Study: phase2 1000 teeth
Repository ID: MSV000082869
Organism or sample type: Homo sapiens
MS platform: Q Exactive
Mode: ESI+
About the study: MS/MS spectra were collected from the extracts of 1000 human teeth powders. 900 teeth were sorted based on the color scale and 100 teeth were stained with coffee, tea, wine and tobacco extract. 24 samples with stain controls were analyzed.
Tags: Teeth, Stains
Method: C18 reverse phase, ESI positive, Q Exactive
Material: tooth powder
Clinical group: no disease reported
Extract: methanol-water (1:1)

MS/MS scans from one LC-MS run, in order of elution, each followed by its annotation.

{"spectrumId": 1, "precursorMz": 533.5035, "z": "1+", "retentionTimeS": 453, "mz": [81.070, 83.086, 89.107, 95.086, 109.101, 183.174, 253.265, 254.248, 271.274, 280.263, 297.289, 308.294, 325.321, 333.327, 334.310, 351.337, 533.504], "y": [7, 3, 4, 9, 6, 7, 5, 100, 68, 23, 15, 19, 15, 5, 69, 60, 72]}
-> C34H65N2O2+; most likely C34H64N2O2 as [M+H]+. No structure assigned.
Ranked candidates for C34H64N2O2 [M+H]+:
  CCCCCC=CCC=CCCCCCCCC(=O)NCCCCNC(=O)CCCCCCCCCCC (in silico) 19%
  something else 81%
Peaks:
  m/z 81.070 C6H9+
  m/z 95.086 C7H11+
  m/z 109.101 C8H13+
  m/z 183.174 C12H23O+
  m/z 253.265 C16H33N2+
  m/z 254.248 C16H32NO+
  m/z 271.274 C16H35N2O+
  m/z 280.263 C18H34NO+
  m/z 297.289 C18H37N2O+
  m/z 308.294 C20H38NO+
  m/z 325.321 C20H41N2O+
  m/z 333.327 C22H41N2+
  m/z 334.310 C22H40NO+
  m/z 351.337 C22H43N2O+
  m/z 533.504 C34H65N2O2+ (precursor)

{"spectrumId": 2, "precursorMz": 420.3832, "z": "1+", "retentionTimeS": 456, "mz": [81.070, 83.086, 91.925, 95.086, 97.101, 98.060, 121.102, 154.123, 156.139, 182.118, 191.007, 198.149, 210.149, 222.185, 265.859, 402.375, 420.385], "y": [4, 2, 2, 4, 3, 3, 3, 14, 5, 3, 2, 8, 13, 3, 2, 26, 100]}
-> C27H50NO2+; most likely C27H49NO2 as [M+H]+. No structure assigned.
Peaks:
  m/z 81.070 C6H9+
  m/z 83.086 C6H11+
  m/z 95.086 C7H11+
  m/z 97.101 C7H13+
  m/z 98.060 C5H8NO+
  m/z 121.102 C9H13+
  m/z 154.123 C9H16NO+
  m/z 156.139 C9H18NO+
  m/z 182.118 C10H16NO2+
  m/z 198.149 C11H20NO2+
  m/z 210.149 C12H20NO2+
  m/z 222.185 C14H24NO+
  m/z 402.375 C27H48NO+ (H2O lost)
  m/z 420.385 C27H50NO2+ (precursor)

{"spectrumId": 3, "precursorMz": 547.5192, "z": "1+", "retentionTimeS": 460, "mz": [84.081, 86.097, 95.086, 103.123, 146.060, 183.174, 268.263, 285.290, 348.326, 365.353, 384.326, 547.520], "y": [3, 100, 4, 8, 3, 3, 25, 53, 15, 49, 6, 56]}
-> C35H67N2O2+; most likely C35H66N2O2 as [M+H]+. No structure assigned. Class: Fatty Acyls.
Ranked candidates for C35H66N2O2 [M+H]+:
  CCCCCC=CCC=CCCCCCCCC(=O)NCCCCCNC(=O)CCCCCCCCCCC (in silico) 19%
  something else 81%
Peaks:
  m/z 86.097 C5H12N+
  m/z 95.086 C7H11+
  m/z 103.123 C5H15N2+
  m/z 268.263 C17H34NO+
  m/z 285.290 C17H37N2O+
  m/z 348.326 C23H42NO+
  m/z 365.353 C23H45N2O+
  m/z 547.520 C35H67N2O2+ (precursor)

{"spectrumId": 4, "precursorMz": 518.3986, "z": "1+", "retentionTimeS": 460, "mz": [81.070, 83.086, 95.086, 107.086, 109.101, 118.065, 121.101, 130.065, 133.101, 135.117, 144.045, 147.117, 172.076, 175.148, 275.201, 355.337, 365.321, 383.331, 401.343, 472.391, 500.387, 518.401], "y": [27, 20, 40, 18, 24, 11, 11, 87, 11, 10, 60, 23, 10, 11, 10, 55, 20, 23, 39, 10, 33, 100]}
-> Ion formula probably C35H52NO2+.
Peaks:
  m/z 81.070 C6H9+
  m/z 83.086 C6H11+
  m/z 95.086 C7H11+
  m/z 107.086 C8H11+
  m/z 109.101 C8H13+
  m/z 118.065 C8H8N+
  m/z 121.101 C9H13+
  m/z 130.065 C9H8N+
  m/z 133.101 C10H13+
  m/z 135.117 C10H15+
  m/z 144.045 C9H6NO+
  m/z 147.117 C11H15+
  m/z 172.076 C11H10NO+
  m/z 175.148 C13H19+
  m/z 275.201 C18H27O2+
  m/z 355.337 C26H43+
  m/z 365.321 C27H41+
  m/z 383.331 C27H43O+
  m/z 401.343 C27H45O2+
  m/z 500.387 C35H50NO+ (H2O lost)
  m/z 518.401 C35H52NO2+ (precursor)

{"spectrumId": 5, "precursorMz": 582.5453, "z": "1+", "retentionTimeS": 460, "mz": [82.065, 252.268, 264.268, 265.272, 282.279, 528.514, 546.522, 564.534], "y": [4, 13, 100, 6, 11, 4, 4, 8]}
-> Lipid Cer 36:1;O3 (C36H71NO4, [M+H]+); chains and positions are not fixed.
Peaks:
  m/z 252.268 C17H34N+
  m/z 264.268 C18H34N+
  m/z 282.279 C18H36NO+
  m/z 528.514 C36H66NO+ (3 H2O lost)
  m/z 546.522 C36H68NO2+ (2 H2O lost)
  m/z 564.534 C36H70NO3+ (H2O lost)

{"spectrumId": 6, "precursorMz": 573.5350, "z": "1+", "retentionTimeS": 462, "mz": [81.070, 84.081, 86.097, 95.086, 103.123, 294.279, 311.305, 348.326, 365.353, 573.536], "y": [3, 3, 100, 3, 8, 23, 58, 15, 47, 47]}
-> Ion formula probably C37H69N2O2+.
Peaks:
  m/z 86.097 C5H12N+
  m/z 103.123 C5H15N2+
  m/z 294.279 C19H36NO+
  m/z 311.305 C19H39N2O+
  m/z 348.326 C23H42NO+
  m/z 365.353 C23H45N2O+
  m/z 573.536 C37H69N2O2+ (precursor)

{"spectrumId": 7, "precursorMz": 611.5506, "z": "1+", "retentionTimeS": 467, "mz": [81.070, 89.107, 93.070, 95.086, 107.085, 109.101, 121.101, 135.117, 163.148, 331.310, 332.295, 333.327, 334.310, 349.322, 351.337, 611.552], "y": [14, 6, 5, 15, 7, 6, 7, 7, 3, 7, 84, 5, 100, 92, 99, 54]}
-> Ion formula probably C40H71N2O2+.
Peaks:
  m/z 81.070 C6H9+
  m/z 89.107 C4H13N2+
  m/z 93.070 C7H9+
  m/z 95.086 C7H11+
  m/z 107.085 C8H11+
  m/z 109.101 C8H13+
  m/z 121.101 C9H13+
  m/z 135.117 C10H15+
  m/z 331.310 C22H39N2+
  m/z 332.295 C22H38NO+
  m/z 333.327 C22H41N2+
  m/z 334.310 C22H40NO+
  m/z 349.322 C22H41N2O+
  m/z 351.337 C22H43N2O+
  m/z 611.552 C40H71N2O2+ (precursor)

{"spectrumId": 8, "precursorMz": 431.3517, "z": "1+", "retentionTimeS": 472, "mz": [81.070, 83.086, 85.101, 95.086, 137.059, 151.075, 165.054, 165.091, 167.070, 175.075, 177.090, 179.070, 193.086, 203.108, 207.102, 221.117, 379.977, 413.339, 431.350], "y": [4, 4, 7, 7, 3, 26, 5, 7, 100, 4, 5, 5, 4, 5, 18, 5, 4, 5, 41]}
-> The ion is C28H47O3+.
Peaks:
  m/z 85.101 C6H13+
  m/z 95.086 C7H11+
  m/z 151.075 C9H11O2+
  m/z 165.054 C9H9O3+
  m/z 165.091 C10H13O2+
  m/z 167.070 C9H11O3+
  m/z 177.090 C11H13O2+
  m/z 179.070 C10H11O3+
  m/z 193.086 C11H13O3+
  m/z 203.108 C13H15O2+
  m/z 207.102 C12H15O3+
  m/z 221.117 C13H17O3+
  m/z 431.350 C28H47O3+ (precursor)

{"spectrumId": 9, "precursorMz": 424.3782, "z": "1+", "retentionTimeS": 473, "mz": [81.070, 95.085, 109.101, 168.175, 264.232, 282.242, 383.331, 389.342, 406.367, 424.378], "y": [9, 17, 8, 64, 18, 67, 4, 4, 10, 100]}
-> The ion is C26H50NO3+.
Peaks:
  m/z 81.070 C6H9+
  m/z 95.085 C7H11+
  m/z 109.101 C8H13+
  m/z 168.175 C11H22N+
  m/z 264.232 C17H30NO+
  m/z 282.242 C17H32NO2+
  m/z 389.342 C26H45O2+ (H2O + NH3 lost)
  m/z 406.367 C26H48NO2+ (H2O lost)
  m/z 424.378 C26H50NO3+ (precursor)

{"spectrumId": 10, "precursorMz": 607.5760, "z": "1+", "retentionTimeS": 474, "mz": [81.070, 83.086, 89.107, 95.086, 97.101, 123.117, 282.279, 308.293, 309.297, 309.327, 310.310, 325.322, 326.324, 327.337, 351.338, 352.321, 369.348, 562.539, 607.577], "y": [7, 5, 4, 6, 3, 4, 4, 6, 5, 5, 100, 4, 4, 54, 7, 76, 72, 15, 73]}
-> Ion formula probably C38H75N2O3+.
Peaks:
  m/z 81.070 C6H9+
  m/z 83.086 C6H11+
  m/z 89.107 C4H13N2+
  m/z 95.086 C7H11+
  m/z 282.279 C18H36NO+
  m/z 309.327 C20H41N2+
  m/z 310.310 C20H40NO+
  m/z 325.322 C20H41N2O+
  m/z 327.337 C20H43N2O+
  m/z 351.338 C22H43N2O+
  m/z 352.321 C22H42NO2+
  m/z 369.348 C22H45N2O2+
  m/z 607.577 C38H75N2O3+ (precursor)

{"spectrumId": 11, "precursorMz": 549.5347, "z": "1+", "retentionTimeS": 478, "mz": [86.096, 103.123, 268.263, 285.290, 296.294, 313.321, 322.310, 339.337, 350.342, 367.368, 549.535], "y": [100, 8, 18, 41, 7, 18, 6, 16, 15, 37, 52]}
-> C35H69N2O2+; most likely C35H68N2O2 as [M+H]+. No structure assigned.
Ranked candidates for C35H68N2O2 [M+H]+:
  CCCCCCCCC=CCCCCCCCC(=O)NCCCCCNC(=O)CCCCCCCCCCC (in silico) 15%
  something else 85%
Peaks:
  m/z 86.096 C5H12N+
  m/z 103.123 C5H15N2+
  m/z 268.263 C17H34NO+
  m/z 285.290 C17H37N2O+
  m/z 296.294 C19H38NO+
  m/z 313.321 C19H41N2O+
  m/z 322.310 C21H40NO+
  m/z 339.337 C21H43N2O+
  m/z 350.342 C23H44NO+
  m/z 367.368 C23H47N2O+
  m/z 549.535 C35H69N2O2+ (precursor)

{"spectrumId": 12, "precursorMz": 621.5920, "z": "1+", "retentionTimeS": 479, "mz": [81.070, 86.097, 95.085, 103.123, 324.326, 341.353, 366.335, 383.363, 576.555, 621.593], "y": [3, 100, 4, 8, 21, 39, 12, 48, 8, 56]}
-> Ion C39H77N2O3+; neutral C39H76N2O3, RDBE 3; structure open.
Peaks:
  m/z 86.097 C5H12N+
  m/z 95.085 C7H11+
  m/z 103.123 C5H15N2+
  m/z 324.326 C21H42NO+
  m/z 341.353 C21H45N2O+
  m/z 366.335 C23H44NO2+
  m/z 383.363 C23H47N2O2+
  m/z 621.593 C39H77N2O3+ (precursor)

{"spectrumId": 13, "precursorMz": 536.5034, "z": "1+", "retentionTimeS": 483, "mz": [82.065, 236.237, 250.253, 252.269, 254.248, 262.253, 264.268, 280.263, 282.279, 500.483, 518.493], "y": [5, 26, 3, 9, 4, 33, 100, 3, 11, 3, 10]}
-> Cer 34:2;O2, C34H65NO3, [M+H]+; ceramide by its class-specific fragments.
Peaks:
  m/z 82.065 C5H8N+
  m/z 236.237 C16H30N+
  m/z 252.269 C17H34N+
  m/z 262.253 C18H32N+
  m/z 264.268 C18H34N+
  m/z 282.279 C18H36NO+
  m/z 518.493 C34H64NO2+ (H2O lost)

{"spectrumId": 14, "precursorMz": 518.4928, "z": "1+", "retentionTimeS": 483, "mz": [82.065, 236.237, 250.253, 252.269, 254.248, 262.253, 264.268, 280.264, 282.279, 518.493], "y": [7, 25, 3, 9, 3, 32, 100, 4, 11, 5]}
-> Level 3: Cer 34:2;O2 | C34H65NO3 | [M+H-H2O]+.
Peaks:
  m/z 82.065 C5H8N+
  m/z 236.237 C16H30N+
  m/z 252.269 C17H34N+
  m/z 262.253 C18H32N+
  m/z 264.268 C18H34N+
  m/z 282.279 C18H36NO+
  m/z 518.493 C34H64NO2+ (precursor)

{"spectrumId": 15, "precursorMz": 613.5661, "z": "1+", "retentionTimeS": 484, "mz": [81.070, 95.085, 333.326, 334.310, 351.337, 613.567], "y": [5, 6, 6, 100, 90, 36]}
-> C40H73N2O2+; most likely C40H72N2O2 as [M+H]+. No structure assigned.
Ranked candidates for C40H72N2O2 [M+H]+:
  CCCCCC=CCC=CCCCCCCCC(=O)NCCCCNC(=O)CCCCCCCC=CCC=CCCCCC 46%
  CCCCCC=CCC=CCCCCCCCC(=O)NCC(C)CNC(=O)CCCCCCCC=CCC=CCCCCC 29%
  something else 25%
Peaks:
  m/z 81.070 C6H9+
  m/z 95.085 C7H11+
  m/z 333.326 C22H41N2+
  m/z 334.310 C22H40NO+
  m/z 351.337 C22H43N2O+
  m/z 613.567 C40H73N2O2+ (precursor)

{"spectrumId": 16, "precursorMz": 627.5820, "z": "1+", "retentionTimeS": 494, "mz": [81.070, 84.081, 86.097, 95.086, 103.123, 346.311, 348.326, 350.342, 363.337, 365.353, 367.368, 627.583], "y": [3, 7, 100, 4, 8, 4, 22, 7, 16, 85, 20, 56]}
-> C41H75N2O2+; most likely C41H74N2O2 as [M+H]+. No structure assigned.
Ranked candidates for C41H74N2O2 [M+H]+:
  CCCCCC=CCC=CCCCCCCCC(=O)NCCCCCNC(=O)CCCCCCCC=CCC=CCCCCC (in silico) 14%
  something else 86%
Peaks:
  m/z 84.081 C5H10N+
  m/z 86.097 C5H12N+
  m/z 95.086 C7H11+
  m/z 103.123 C5H15N2+
  m/z 348.326 C23H42NO+
  m/z 350.342 C23H44NO+
  m/z 363.337 C23H43N2O+
  m/z 365.353 C23H45N2O+
  m/z 367.368 C23H47N2O+
  m/z 627.583 C41H75N2O2+ (precursor)

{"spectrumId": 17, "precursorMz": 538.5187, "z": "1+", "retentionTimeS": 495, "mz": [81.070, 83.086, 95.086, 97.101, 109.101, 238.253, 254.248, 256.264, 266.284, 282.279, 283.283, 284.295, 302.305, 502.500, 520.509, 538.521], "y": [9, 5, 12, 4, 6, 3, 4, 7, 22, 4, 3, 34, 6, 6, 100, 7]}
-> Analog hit: Cer 32:0;O2 | [M+H]+ | delta +26.0157 | +C2H2. (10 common, 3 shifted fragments) So [M+H]+ of C34H67NO3. Most simply C2H2 more (two carbons and a double bond), position undetermined.
Peaks:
  m/z 95.086 C7H11+
  m/z 97.101 C7H13+
  m/z 109.101 C8H13+
  m/z 238.253 C16H32N+
  m/z 254.248 C16H32NO+
  m/z 256.264 C16H34NO+
  m/z 266.284 C18H36N+
  m/z 282.279 C18H36NO+
  m/z 284.295 C18H38NO+
  m/z 302.305 C18H40NO2+
  m/z 502.500 C34H64NO+ (2 H2O lost)
  m/z 520.509 C34H66NO2+ (H2O lost)
  m/z 538.521 C34H68NO3+ (precursor)

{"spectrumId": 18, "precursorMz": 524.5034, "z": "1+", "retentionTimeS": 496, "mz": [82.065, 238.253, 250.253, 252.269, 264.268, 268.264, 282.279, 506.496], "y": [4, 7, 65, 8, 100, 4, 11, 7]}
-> Lipid: Cer 33:1;O2 (C33H65NO3, [M+H]+).
Peaks:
  m/z 238.253 C16H32N+
  m/z 250.253 C17H32N+
  m/z 252.269 C17H34N+
  m/z 264.268 C18H34N+
  m/z 268.264 C17H34NO+
  m/z 282.279 C18H36NO+

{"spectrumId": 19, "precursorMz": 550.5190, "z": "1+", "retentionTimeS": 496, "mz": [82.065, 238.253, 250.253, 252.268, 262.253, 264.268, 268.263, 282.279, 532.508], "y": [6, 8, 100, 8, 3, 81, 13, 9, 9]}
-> Lipid: Cer 35:2;O2 (C35H67NO3, [M+H]+).
Peaks:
  m/z 82.065 C5H8N+
  m/z 238.253 C16H32N+
  m/z 250.253 C17H32N+
  m/z 252.268 C17H34N+
  m/z 264.268 C18H34N+
  m/z 268.263 C17H34NO+
  m/z 282.279 C18H36NO+
  m/z 532.508 C35H66NO2+ (H2O lost)

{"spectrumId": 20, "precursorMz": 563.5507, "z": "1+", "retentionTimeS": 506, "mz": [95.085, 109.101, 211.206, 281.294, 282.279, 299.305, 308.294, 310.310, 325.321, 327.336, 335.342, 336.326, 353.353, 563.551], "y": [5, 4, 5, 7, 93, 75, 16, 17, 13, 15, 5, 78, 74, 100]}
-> The ion is C36H71N2O2+.
Peaks:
  m/z 95.085 C7H11+
  m/z 109.101 C8H13+
  m/z 211.206 C14H27O+
  m/z 281.294 C18H37N2+
  m/z 282.279 C18H36NO+
  m/z 299.305 C18H39N2O+
  m/z 308.294 C20H38NO+
  m/z 310.310 C20H40NO+
  m/z 325.321 C20H41N2O+
  m/z 327.336 C20H43N2O+
  m/z 335.342 C22H43N2+
  m/z 336.326 C22H42NO+
  m/z 353.353 C22H45N2O+
  m/z 563.551 C36H71N2O2+ (precursor)
